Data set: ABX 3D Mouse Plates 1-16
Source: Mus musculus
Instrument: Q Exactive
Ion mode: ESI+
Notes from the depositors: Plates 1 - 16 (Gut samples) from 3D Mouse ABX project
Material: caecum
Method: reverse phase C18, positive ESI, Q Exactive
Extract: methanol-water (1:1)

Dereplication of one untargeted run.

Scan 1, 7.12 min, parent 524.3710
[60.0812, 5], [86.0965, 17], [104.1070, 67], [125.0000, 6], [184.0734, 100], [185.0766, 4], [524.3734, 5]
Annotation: Lipid: LPC 18:0 (C26H54NO7P, [M+H]+). The spectrum gives chain length, not branching or attachment site.
Annotated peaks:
524.3734: C26H55NO7P+ precursor
184.0734: C5H15NO4P+
125.0000: C2H6O4P+
104.1070: C5H14NO+
86.0965: C5H12N+
60.0812: C3H10N+

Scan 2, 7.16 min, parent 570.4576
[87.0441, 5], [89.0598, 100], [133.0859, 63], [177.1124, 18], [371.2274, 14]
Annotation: C29H64NO9+; most likely C29H60O9 as [M+NH4]+. No structure assigned. Class: Organooxygen compounds. Confidence 0.96.
Structure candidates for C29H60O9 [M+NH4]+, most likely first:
CCCCCCCCCCCC(C)OCCOCCOCCOCCOCCOCCOCCOCCO (26%)
CCCCCCCCCCCCCOCCOCCOCCOCCOCCOCCOCCOCCO (14%)
CCCCCCCCCCC(CC)OCCOCCOCCOCCOCCOCCOCCOCCO (in silico) (4%)
CCCCCCC(CCCCCC)OCCOCCOCCOCCOCCOCCOCCOCCO (in silico) (3%)
not listed (53%)
Annotated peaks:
371.2274: C16H35O9+
177.1124: C8H17O4+
133.0859: C6H13O3+
89.0598: C4H9O2+
87.0441: C4H7O2+

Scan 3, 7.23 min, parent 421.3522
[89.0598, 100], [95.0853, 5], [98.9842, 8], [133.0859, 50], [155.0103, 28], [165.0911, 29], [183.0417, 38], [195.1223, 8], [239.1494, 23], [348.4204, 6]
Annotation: C23H49O6+; most likely C23H48O6 as [M+H]+. No structure assigned. Confidence 0.94.
Structure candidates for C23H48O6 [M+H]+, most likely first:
2-[2-[2-[2-(2-tridecoxyethoxy)ethoxy]ethoxy]ethoxy]ethanol, CCCCCCCCCCCCCOCCOCCOCCOCCOCCO (12%)
CCCCCCCCCCCC(C)OCCOCCOCCOCCOCCO (in silico) (3%)
not listed (85%)
Annotated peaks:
239.1494: C10H23O6+
195.1223: C8H19O5+
165.0911: C10H13O2+
95.0853: C7H11+

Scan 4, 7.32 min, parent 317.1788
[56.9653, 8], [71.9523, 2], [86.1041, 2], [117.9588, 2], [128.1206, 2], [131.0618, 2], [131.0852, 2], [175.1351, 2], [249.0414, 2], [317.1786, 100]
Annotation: Unassigned.

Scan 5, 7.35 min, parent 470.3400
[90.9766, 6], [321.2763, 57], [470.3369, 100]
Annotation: Unassigned.

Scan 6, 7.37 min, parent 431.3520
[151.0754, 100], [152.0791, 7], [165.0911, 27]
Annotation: Ion formula C28H47O3+; adduct and structure open. Confidence 0.92.
Annotated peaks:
165.0911: C10H13O2+
151.0754: C9H11O2+

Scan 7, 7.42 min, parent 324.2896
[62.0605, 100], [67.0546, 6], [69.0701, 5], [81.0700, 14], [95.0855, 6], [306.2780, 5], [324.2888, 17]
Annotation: [M+H]+ of NAE 18:2, C20H37NO2. Confidence 0.97.
Annotated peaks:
324.2888: C20H38NO2+ precursor
306.2780: C20H36NO+ (loss of H2O)
95.0855: C7H11+
81.0700: C6H9+
69.0701: C5H9+
67.0546: C5H7+
62.0605: C2H8NO+

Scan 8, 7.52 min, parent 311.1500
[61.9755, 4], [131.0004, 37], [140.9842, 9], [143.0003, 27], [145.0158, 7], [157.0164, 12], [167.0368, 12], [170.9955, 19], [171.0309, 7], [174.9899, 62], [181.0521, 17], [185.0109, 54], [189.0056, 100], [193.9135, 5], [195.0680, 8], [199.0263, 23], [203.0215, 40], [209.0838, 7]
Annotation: Not annotated.

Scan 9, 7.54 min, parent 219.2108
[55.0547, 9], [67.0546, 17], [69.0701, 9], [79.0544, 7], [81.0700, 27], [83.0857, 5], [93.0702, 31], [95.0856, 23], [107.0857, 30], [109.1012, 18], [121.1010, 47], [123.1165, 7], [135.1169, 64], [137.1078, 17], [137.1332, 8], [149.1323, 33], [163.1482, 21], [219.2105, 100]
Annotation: Ion formula C16H27+; adduct and structure open. Confidence 1.00.
Annotated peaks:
219.2105: C16H27+ precursor
163.1482: C12H19+ (loss of C4H8)
149.1323: C11H17+ (loss of C5H10)
137.1332: C10H17+ (loss of C6H10)
135.1169: C10H15+ (loss of C6H12)
123.1165: C9H15+ (loss of C7H12)
121.1010: C9H13+ (loss of C7H14)
109.1012: C8H13+
107.0857: C8H11+
95.0856: C7H11+
93.0702: C7H9+
83.0857: C6H11+
81.0700: C6H9+
79.0544: C6H7+
69.0701: C5H9+
67.0546: C5H7+
55.0547: C4H7+

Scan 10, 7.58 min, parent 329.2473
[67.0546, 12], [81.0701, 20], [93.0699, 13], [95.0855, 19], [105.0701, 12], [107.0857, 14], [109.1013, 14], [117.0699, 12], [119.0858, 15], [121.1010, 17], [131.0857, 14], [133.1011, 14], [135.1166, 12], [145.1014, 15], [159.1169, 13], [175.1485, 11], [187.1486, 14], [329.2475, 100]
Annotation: Ion formula C22H33O2+; adduct and structure open. Class: Fatty Acyls. Confidence 1.00.
Annotated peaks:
329.2475: C22H33O2+ precursor
187.1486: C14H19+
175.1485: C13H19+
159.1169: C12H15+
145.1014: C11H13+
135.1166: C10H15+
133.1011: C10H13+
131.0857: C10H11+
121.1010: C9H13+
119.0858: C9H11+
117.0699: C9H9+
109.1013: C8H13+
107.0857: C8H11+
105.0701: C8H9+
95.0855: C7H11+
93.0699: C7H9+
81.0701: C6H9+
67.0546: C5H7+

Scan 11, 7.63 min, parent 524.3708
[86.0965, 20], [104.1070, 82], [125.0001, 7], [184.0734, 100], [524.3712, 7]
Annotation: Level 3: LPC 18:0 | C26H54NO7P | [M+H]+. Branching and the place of the chain on the backbone are not determined.
Annotated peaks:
524.3712: C26H55NO7P+ precursor
184.0734: C5H15NO4P+
125.0001: C2H6O4P+
104.1070: C5H14NO+
86.0965: C5H12N+

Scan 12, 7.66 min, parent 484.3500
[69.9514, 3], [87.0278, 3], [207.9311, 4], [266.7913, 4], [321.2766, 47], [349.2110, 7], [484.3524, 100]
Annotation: Unassigned.

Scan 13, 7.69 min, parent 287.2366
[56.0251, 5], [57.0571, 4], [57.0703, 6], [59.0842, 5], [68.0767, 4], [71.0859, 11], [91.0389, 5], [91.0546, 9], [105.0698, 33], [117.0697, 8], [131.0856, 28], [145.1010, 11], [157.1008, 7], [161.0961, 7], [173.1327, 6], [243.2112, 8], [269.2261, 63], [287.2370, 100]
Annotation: Ion formula C20H31O+; adduct and structure open. Class: Fatty Acyls. Confidence 1.00.
Annotated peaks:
287.2370: C20H31O+ precursor
269.2261: C20H29+ (loss of H2O)
243.2112: C18H27+ (loss of C2H4O)
173.1327: C13H17+
161.0961: C11H13O+
157.1008: C12H13+
145.1010: C11H13+
131.0856: C10H11+
117.0697: C9H9+
105.0698: C8H9+
91.0546: C7H7+
71.0859: C5H11+
57.0703: C4H9+

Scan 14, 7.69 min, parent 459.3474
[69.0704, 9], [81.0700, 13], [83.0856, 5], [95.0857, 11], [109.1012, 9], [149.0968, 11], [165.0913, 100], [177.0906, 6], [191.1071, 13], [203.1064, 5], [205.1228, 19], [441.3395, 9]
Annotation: Ion formula C29H47O4+; adduct and structure open. Confidence 1.00.
Annotated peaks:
205.1228: C13H17O2+
203.1064: C13H15O2+
191.1071: C12H15O2+
177.0906: C11H13O2+
165.0913: C10H13O2+
149.0968: C10H13O+
109.1012: C8H13+
95.0857: C7H11+
83.0856: C6H11+
81.0700: C6H9+
69.0704: C5H9+

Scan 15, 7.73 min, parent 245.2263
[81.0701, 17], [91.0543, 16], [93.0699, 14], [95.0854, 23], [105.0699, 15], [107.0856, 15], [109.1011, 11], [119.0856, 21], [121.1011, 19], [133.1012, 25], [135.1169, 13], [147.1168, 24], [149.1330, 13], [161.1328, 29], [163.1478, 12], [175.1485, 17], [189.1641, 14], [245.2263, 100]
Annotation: Ion formula C18H29+; adduct and structure open. Confidence 1.00.
Annotated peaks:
245.2263: C18H29+ precursor
189.1641: C14H21+ (loss of C4H8)
175.1485: C13H19+ (loss of C5H10)
163.1478: C12H19+ (loss of C6H10)
161.1328: C12H17+ (loss of C6H12)
149.1330: C11H17+ (loss of C7H12)
147.1168: C11H15+ (loss of C7H14)
135.1169: C10H15+
133.1012: C10H13+
121.1011: C9H13+
119.0856: C9H11+
109.1011: C8H13+
107.0856: C8H11+
105.0699: C8H9+
95.0854: C7H11+
93.0699: C7H9+
91.0543: C7H7+
81.0701: C6H9+

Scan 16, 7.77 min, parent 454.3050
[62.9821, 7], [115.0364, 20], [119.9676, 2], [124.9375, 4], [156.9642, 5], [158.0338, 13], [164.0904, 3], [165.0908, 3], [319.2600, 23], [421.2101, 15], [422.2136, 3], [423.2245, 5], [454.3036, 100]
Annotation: Unknown.

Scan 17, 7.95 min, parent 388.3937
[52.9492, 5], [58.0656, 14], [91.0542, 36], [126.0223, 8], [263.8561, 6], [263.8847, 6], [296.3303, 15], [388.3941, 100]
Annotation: N-Benzyldimethylstearyl ammonium, CCCCCCCCCCCCCCCCCC[N+](C)(C)Cc1ccccc1 or a close isomer (C27H50N, [M]+). Confidence 0.94.
Structure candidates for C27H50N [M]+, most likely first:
N-Benzyldimethylstearyl ammonium, CCCCCCCCCCCCCCCCCC[N+](C)(C)Cc1ccccc1 (94%)
not listed (6%)
Annotated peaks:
388.3941: C27H50N+ precursor
296.3303: C20H42N+ (loss of C7H8)
91.0542: C7H7+
58.0656: C3H8N+

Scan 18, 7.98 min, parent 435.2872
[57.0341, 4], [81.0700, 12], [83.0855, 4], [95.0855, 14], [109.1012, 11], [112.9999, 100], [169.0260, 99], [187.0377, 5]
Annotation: C22H44O6P+; most likely C22H43O6P as [M+H]+. No structure assigned. Confidence 0.98.
Structure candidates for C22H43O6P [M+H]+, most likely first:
CCCCCCCCC=CCCCCCCC=COCC(O)COP(=O)(O)OC (in silico) (15%)
not listed (85%)
Annotated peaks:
187.0377: C4H12O6P+
169.0260: C4H10O5P+
112.9999: CH6O4P+
109.1012: C8H13+
95.0855: C7H11+
83.0855: C6H11+
81.0700: C6H9+
57.0341: C3H5O+

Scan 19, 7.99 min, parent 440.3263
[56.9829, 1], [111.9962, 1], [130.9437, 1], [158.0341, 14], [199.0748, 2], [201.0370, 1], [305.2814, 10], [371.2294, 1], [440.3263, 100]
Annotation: Unassigned.

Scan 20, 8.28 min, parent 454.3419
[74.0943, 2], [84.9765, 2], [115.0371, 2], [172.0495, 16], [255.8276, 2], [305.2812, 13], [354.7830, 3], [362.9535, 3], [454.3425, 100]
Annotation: No confident match or formula.

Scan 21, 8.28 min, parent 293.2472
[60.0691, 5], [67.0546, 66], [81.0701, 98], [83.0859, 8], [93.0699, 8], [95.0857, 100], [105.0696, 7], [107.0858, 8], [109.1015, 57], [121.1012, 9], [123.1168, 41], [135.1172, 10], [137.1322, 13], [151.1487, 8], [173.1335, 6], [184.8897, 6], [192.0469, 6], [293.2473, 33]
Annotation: Ion formula C19H33O2+; adduct and structure open. Confidence 1.00.
Annotated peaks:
293.2473: C19H33O2+ precursor
151.1487: C11H19+
137.1322: C10H17+
135.1172: C10H15+
123.1168: C9H15+
121.1012: C9H13+
109.1015: C8H13+
107.0858: C8H11+
105.0696: C8H9+
95.0857: C7H11+
93.0699: C7H9+
83.0859: C6H11+
81.0701: C6H9+
67.0546: C5H7+

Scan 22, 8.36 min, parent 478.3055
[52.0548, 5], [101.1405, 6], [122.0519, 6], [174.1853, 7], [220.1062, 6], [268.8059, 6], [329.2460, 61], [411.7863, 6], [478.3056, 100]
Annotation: Unassigned.

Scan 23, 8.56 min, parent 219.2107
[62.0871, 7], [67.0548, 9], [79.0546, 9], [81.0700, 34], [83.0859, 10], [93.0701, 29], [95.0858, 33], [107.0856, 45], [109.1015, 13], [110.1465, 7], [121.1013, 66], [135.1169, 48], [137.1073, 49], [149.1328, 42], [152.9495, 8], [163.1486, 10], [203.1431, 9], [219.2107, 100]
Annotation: Ion formula C16H27+; adduct and structure open. Confidence 1.00.
Annotated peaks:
219.2107: C16H27+ precursor
163.1486: C12H19+ (loss of C4H8)
149.1328: C11H17+ (loss of C5H10)
135.1169: C10H15+ (loss of C6H12)
121.1013: C9H13+ (loss of C7H14)
109.1015: C8H13+
107.0856: C8H11+
95.0858: C7H11+
93.0701: C7H9+
83.0859: C6H11+
81.0700: C6H9+
79.0546: C6H7+
67.0548: C5H7+

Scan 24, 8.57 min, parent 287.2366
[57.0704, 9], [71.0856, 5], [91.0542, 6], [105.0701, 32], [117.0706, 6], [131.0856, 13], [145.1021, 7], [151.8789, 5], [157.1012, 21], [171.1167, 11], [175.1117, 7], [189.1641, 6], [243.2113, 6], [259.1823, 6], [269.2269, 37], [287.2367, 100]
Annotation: Ion formula C20H31O+; adduct and structure open. Confidence 1.00.
Annotated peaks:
287.2367: C20H31O+ precursor
269.2269: C20H29+ (loss of H2O)
243.2113: C18H27+ (loss of C2H4O)
189.1641: C14H21+ (loss of C6H10O)
175.1117: C12H15O+
171.1167: C13H15+
157.1012: C12H13+
145.1021: C11H13+
131.0856: C10H11+
117.0706: C9H9+
105.0701: C8H9+
91.0542: C7H7+
71.0856: C5H11+
57.0704: C4H9+

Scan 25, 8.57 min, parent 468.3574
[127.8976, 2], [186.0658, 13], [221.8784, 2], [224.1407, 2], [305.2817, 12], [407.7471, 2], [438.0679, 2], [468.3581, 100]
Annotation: No confident match or formula.

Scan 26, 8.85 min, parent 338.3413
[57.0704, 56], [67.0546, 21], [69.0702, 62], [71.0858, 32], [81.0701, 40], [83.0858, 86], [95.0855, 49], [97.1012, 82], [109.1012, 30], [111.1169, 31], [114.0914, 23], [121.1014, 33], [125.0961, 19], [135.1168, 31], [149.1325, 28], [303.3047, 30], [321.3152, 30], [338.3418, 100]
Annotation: C22H43NO, seen as [M+H]+: FA 22:1 amide. The chain is known only by its carbons and double bonds.
Annotated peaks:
338.3418: C22H44NO+ precursor
321.3152: C22H41O+ (loss of NH3)
303.3047: C22H39+ (loss of H2O + NH3)
149.1325: C11H17+
135.1168: C10H15+
125.0961: C8H13O+
121.1014: C9H13+
114.0914: C6H12NO+
111.1169: C8H15+
109.1012: C8H13+
97.1012: C7H13+
95.0855: C7H11+
83.0858: C6H11+
81.0701: C6H9+
71.0858: C5H11+
69.0702: C5H9+
67.0546: C5H7+
57.0704: C4H9+

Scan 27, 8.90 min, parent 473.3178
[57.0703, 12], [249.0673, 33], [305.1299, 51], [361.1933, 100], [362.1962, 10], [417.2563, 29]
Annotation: C29H46O3P+; most likely C29H45O3P as [M+H]+. No structure assigned. Confidence 0.93.
Structure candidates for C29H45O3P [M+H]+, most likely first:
CC(C)(C)c1ccc(OP(C)(=O)Oc2ccc(C(C)(C)C)cc2C(C)(C)C)c(C(C)(C)C)c1 (25%)
bis(2,4-ditert-butylphenyl) methyl phosphite, COP(Oc1ccc(C(C)(C)C)cc1C(C)(C)C)Oc1ccc(C(C)(C)C)cc1C(C)(C)C (14%)
Cc1cc(C(C)(C)C)c(OP(O)Oc2ccc(C(C)(C)C)cc2C(C)(C)C)c(C(C)(C)C)c1 (11%)
not listed (50%)
Annotated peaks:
417.2563: C25H38O3P+ (loss of C4H8)
361.1933: C21H30O3P+
305.1299: C17H22O3P+
249.0673: C13H14O3P+
57.0703: C4H9+

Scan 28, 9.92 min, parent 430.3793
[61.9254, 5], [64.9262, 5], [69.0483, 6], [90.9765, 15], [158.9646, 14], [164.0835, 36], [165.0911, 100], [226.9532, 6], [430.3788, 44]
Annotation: Not annotated.

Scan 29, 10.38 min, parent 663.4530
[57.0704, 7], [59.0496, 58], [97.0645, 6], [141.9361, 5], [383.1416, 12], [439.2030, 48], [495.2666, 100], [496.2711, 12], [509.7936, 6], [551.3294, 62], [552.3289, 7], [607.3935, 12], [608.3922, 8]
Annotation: C42H63O4P, [M+H]+: Tris(2,4-di-tert-butylphenyl)phosphate or an isomer (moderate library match). C(C)(C)(C)c1cc(C(C)(C)C)ccc1OP(=O)(Oc1ccc(C(C)(C)C)cc1C(C)(C)C)Oc1ccc(C(C)(C)C)cc1C(C)(C)C.
Annotated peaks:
607.3935: C38H56O4P+ (loss of C4H8)
551.3294: C34H48O4P+
495.2666: C30H40O4P+
439.2030: C26H32O4P+
383.1416: C22H24O4P+
